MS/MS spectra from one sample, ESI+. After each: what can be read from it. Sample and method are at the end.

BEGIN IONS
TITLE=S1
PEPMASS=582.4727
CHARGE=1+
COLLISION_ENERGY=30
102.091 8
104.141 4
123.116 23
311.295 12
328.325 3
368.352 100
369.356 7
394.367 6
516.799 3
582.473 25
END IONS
Ion formula C34H64NO6+; adduct and structure open. Confidence 0.93. It comes off at 718 s.
Peak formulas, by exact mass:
- m/z 102.091 C5H12NO+
- m/z 123.116 C9H15+
- m/z 368.352 C23H46NO2+
- m/z 394.367 C25H48NO2+
- m/z 582.473 precursor

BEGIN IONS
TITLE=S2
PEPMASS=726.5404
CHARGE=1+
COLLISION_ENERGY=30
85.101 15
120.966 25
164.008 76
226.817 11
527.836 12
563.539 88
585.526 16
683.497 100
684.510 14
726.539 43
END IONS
Ion C39H78NNaO7P+, likely [M+Na]+ of C39H78NO7P; structure open. Likely class: Glycerophospholipids. Confidence 0.95. It comes off at 925 s.
Peak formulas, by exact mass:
- m/z 85.101 C6H13+
- m/z 164.008 C2H8NNaO4P+
- m/z 563.539 C37H71O3+
- m/z 683.497 C37H73NaO7P+ loss of C2H5N
- m/z 726.539 precursor

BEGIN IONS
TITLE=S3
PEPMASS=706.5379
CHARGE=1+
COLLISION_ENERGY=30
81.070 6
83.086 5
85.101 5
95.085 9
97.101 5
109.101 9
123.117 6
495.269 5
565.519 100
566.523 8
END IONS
PE 33:0, C38H76NO8P, [M+H]+; phosphatidylethanolamine by its class-specific fragments. It comes off at 874 s.
Peak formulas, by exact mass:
- m/z 81.070 C6H9+
- m/z 83.086 C6H11+
- m/z 85.101 C6H13+
- m/z 95.085 C7H11+
- m/z 97.101 C7H13+
- m/z 109.101 C8H13+
- m/z 123.117 C9H15+
- m/z 565.519 C36H69O4+

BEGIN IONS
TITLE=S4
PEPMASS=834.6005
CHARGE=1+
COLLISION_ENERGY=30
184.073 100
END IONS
Level 3: PC 40:6 | C48H84NO8P | [M+H]+. It comes off at 689 s.
Peak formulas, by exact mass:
- m/z 184.073 C5H15NO4P+

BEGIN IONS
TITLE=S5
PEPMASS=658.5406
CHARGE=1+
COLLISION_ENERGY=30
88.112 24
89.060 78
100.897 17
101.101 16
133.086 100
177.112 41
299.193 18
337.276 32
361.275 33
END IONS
Ion formula C41H72NO5+; adduct and structure open. Likely class: Glycerolipids. Confidence 0.98. It comes off at 820 s.
Peak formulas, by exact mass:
- m/z 337.276 C24H35N+•
- m/z 361.275 C26H35N+•

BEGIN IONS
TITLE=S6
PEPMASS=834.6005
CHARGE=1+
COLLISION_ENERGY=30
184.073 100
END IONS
Lipid: PC 40:6 (C48H84NO8P, [M+H]+). It comes off at 738 s.
Peak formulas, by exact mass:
- m/z 184.073 C5H15NO4P+

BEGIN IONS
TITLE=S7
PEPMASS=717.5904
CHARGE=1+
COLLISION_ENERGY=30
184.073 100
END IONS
sphingomyelin; SM 35:1;O2; C40H81N2O6P; [M+H]+. It comes off at 675 s.
Peak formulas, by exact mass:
- m/z 184.073 C5H15NO4P+

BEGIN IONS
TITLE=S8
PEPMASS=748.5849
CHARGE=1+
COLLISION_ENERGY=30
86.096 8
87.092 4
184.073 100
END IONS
phosphatidylcholine; PC 33:0; C41H82NO8P; [M+H]+. It comes off at 856 s.
Peak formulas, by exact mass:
- m/z 86.096 C5H12N+
- m/z 184.073 C5H15NO4P+

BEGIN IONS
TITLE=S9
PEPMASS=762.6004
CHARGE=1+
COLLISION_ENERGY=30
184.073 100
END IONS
Fragments are those of a phosphatidylcholine. Mass fits PC 34:0, C42H84NO8P, as [M+H]+. It comes off at 923 s.
Peak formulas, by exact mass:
- m/z 184.073 C5H15NO4P+

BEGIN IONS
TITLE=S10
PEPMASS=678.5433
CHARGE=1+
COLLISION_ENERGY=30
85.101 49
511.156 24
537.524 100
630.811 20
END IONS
Ion formula C37H77NO7P+; adduct and structure open. Likely class: Glycerophospholipids. Confidence 0.94. It comes off at 915 s.
Peak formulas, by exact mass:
- m/z 85.101 C6H13+
- m/z 537.524 C35H69O3+

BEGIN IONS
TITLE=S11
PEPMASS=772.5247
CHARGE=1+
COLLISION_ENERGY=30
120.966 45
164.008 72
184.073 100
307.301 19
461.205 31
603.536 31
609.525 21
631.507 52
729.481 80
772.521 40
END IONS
Ion formula C43H76NNaO7P+; adduct and structure open. Likely class: Glycerophospholipids. This ion alone may not settle the call. Confidence 0.93. It comes off at 826 s.
Peak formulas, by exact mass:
- m/z 164.008 C2H8NNaO4P+
- m/z 461.205 C23H35NaO6P+
- m/z 603.536 C42H69NO+•
- m/z 631.507 C39H70NO3P+•
- m/z 729.481 C41H71NaO7P+ loss of C2H5N
- m/z 772.521 precursor

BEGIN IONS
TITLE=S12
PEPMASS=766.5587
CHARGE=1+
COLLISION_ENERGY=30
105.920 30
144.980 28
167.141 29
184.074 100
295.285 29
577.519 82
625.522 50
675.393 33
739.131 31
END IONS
PG 34:1, C40H77O10P, [M+NH4]+; phosphatidylglycerol (or its isomer BMP) by its class-specific fragments. Only the total of carbons and double bonds is known. It comes off at 647 s.
Peak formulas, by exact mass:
- m/z 577.519 C37H69O4+

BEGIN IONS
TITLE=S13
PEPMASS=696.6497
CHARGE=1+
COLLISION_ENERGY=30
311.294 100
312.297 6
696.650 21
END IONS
Ion formula C43H86NO5+; adduct and structure open. Confidence 0.95. It comes off at 879 s.
Candidates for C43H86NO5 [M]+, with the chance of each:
- 2-hydroxyethyl-methyl-bis(2-octadecanoyloxyethyl)azanium, CCCCCCCCCCCCCCCCCC(=O)OCC[N+](C)(CCO)CCOC(=O)CCCCCCCCCCCCCCCCC: 26%
- other: 74%
Peak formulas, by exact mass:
- m/z 311.294 C20H39O2+
- m/z 696.650 precursor

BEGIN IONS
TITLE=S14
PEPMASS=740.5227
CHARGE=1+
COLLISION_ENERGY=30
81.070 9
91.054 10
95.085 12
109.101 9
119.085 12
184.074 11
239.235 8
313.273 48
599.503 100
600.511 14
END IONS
Ion formula C41H75NO8P+; adduct and structure open. Likely class: Glycerophospholipids. Confidence 1.00. It comes off at 702 s.
Peak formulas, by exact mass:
- m/z 81.070 C6H9+
- m/z 91.054 C7H7+
- m/z 95.085 C7H11+
- m/z 109.101 C8H13+
- m/z 119.085 C9H11+
- m/z 313.273 C19H37O3+
- m/z 599.503 C39H67O4+
- m/z 600.511 C35H71NO4P+

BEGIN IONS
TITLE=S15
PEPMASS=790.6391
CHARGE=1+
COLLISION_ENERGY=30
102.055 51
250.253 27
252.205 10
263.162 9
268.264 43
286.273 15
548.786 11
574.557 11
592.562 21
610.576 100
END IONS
Ion C44H88NO10+, likely [M+H]+ of C44H87NO10; structure open. Likely class: Fatty Acyls. Confidence 0.96. It comes off at 875 s.
Peak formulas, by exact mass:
- m/z 102.055 C4H8NO2+
- m/z 250.253 C17H32N+
- m/z 268.264 C17H34NO+
- m/z 286.273 C17H36NO2+
- m/z 610.576 C38H76NO4+

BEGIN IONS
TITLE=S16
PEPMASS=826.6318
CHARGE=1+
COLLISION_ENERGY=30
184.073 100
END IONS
Ion formula C47H89NO8P+; adduct and structure open. Confidence 0.99. It comes off at 876 s.
Peak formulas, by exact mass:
- m/z 184.073 C5H15NO4P+

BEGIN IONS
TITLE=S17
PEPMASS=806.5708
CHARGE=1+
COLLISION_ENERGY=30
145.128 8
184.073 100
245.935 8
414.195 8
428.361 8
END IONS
[M+H]+ of PC 38:6, C46H80NO8P (rule-based lipid annotation). It comes off at 642 s.
Peak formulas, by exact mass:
- m/z 184.073 C5H15NO4P+

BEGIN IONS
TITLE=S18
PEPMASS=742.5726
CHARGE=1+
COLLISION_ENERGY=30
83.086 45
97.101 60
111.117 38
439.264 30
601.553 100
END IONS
Ion formula C42H81NO7P+; adduct and structure open. Confidence 0.97. It comes off at 888 s.
Peak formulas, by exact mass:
- m/z 83.086 C6H11+
- m/z 97.101 C7H13+
- m/z 111.117 C8H15+
- m/z 601.553 C40H73O3+

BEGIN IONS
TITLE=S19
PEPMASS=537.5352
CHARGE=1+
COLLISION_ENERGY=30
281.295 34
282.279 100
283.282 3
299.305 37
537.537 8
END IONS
Ion formula C34H69N2O2+; adduct and structure open. Confidence 1.00. It comes off at 897 s.
Peak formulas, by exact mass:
- m/z 281.295 C18H37N2+
- m/z 282.279 C18H36NO+
- m/z 299.305 C18H39N2O+
- m/z 537.537 precursor

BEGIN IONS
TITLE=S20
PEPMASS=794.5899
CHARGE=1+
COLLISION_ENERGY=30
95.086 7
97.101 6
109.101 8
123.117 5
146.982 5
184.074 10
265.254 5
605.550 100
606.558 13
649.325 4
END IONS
Ion C42H85NO10P+, likely [M+NH4]+ of C42H81O10P; structure open. Confidence 0.94. It comes off at 789 s.
Peak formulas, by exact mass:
- m/z 95.086 C7H11+
- m/z 97.101 C7H13+
- m/z 109.101 C8H13+
- m/z 123.117 C9H15+
- m/z 605.550 C39H73O4+
- m/z 606.558 C35H77NO4P+

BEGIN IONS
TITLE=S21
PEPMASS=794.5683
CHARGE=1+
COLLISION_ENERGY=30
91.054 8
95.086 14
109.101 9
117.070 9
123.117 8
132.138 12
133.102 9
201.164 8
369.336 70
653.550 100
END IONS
Ion formula C45H81NO8P+; adduct and structure open. Likely class: Glycerophospholipids. Confidence 1.00. It comes off at 895 s.
Peak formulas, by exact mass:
- m/z 91.054 C7H7+
- m/z 95.086 C7H11+
- m/z 109.101 C8H13+
- m/z 117.070 C9H9+
- m/z 123.117 C9H15+
- m/z 132.138 C7H18NO+
- m/z 133.102 C10H13+
- m/z 201.164 C15H21+
- m/z 369.336 C23H45O3+
- m/z 653.550 C43H73O4+

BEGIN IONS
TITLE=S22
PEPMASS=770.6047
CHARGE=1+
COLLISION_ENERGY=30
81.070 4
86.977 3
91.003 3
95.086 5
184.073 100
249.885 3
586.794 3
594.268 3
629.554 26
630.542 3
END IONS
Level 3: PC O-36:3 | C44H84NO7P | [M+H]+. It comes off at 893 s.
Peak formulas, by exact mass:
- m/z 81.070 C6H9+
- m/z 95.086 C7H11+
- m/z 184.073 C5H15NO4P+

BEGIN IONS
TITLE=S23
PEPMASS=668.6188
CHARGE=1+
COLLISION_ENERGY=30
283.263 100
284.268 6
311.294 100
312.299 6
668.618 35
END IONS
Best ion formula, uncertain: C41H82NO5+. It comes off at 739 s.
Peak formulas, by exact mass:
- m/z 283.263 C18H35O2+
- m/z 311.294 C20H39O2+
- m/z 668.618 precursor

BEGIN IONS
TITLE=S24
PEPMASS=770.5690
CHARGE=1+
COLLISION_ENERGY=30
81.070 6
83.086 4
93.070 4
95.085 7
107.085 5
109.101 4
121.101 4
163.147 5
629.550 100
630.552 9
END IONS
Fragments are those of a phosphatidylethanolamine. Mass fits PE 38:3, C43H80NO8P, as [M+H]+. Sum composition; the individual chains are not resolved. It comes off at 905 s.
Peak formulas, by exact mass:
- m/z 81.070 C6H9+
- m/z 93.070 C7H9+
- m/z 95.085 C7H11+
- m/z 107.085 C8H11+
- m/z 109.101 C8H13+
- m/z 121.101 C9H13+
- m/z 163.147 C12H19+
- m/z 629.550 C41H73O4+

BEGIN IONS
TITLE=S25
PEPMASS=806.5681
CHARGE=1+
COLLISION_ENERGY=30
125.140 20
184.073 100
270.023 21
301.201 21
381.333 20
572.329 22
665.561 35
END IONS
[M+H]+ of PC 38:6, C46H80NO8P (rule-based lipid annotation). Only the total of carbons and double bonds is known. It comes off at 858 s.
Peak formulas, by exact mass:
- m/z 184.073 C5H15NO4P+
- m/z 301.201 C16H29O5+
- m/z 665.561 C41H78O4P+

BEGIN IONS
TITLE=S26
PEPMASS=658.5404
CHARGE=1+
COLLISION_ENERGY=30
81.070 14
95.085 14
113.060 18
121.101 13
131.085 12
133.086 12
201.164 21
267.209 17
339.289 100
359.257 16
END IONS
Best ion formula, uncertain: C41H72NO5+. It comes off at 865 s.
Peak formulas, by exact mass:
- m/z 81.070 C6H9+
- m/z 95.085 C7H11+
- m/z 113.060 C6H9O2+
- m/z 121.101 C9H13+
- m/z 131.085 C10H11+
- m/z 201.164 C15H21+
- m/z 339.289 C21H39O3+
- m/z 359.257 C23H35O3+

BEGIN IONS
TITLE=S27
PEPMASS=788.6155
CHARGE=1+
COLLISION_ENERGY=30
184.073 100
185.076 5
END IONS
[M+H]+ of PC 36:1, C44H86NO8P (rule-based lipid annotation). It comes off at 923 s.
Peak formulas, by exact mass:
- m/z 184.073 C5H15NO4P+

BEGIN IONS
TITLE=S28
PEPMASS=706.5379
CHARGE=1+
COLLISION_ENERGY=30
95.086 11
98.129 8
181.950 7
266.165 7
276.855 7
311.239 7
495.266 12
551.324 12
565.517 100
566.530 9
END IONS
Lipid: PE 33:0 (C38H76NO8P, [M+H]+). It comes off at 894 s.
Peak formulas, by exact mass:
- m/z 95.086 C7H11+
- m/z 565.517 C36H69O4+

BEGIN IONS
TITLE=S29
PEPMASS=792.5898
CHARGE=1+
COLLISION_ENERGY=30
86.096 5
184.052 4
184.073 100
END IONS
Level 3: PC O-38:6 | C46H82NO7P | [M+H]+. It comes off at 776 s.
Peak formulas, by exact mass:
- m/z 86.096 C5H12N+
- m/z 184.073 C5H15NO4P+

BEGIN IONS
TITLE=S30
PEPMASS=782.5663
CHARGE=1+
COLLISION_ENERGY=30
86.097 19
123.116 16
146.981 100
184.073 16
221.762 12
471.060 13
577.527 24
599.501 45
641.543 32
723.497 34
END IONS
Ion formula C42H82NNaO8P+; adduct and structure open. Confidence 0.97. It comes off at 762 s.
Peak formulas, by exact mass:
- m/z 86.097 C5H12N+
- m/z 123.116 C9H15+
- m/z 146.981 C2H5NaO4P+

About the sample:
Organism or sample type: Caenorhabditis elegans
Instrument: Thermo Orbitrap ID-X Tribrid
Run details: time: day 1 adult; medium: NGM plates with OP50, 51 mM NaCl; genotype: osm-8(dr170) mutant; material: whole worms (day 1 adults); method: positive mode lipidomics, C18; sample source: C.Elegans tissue
Dataset: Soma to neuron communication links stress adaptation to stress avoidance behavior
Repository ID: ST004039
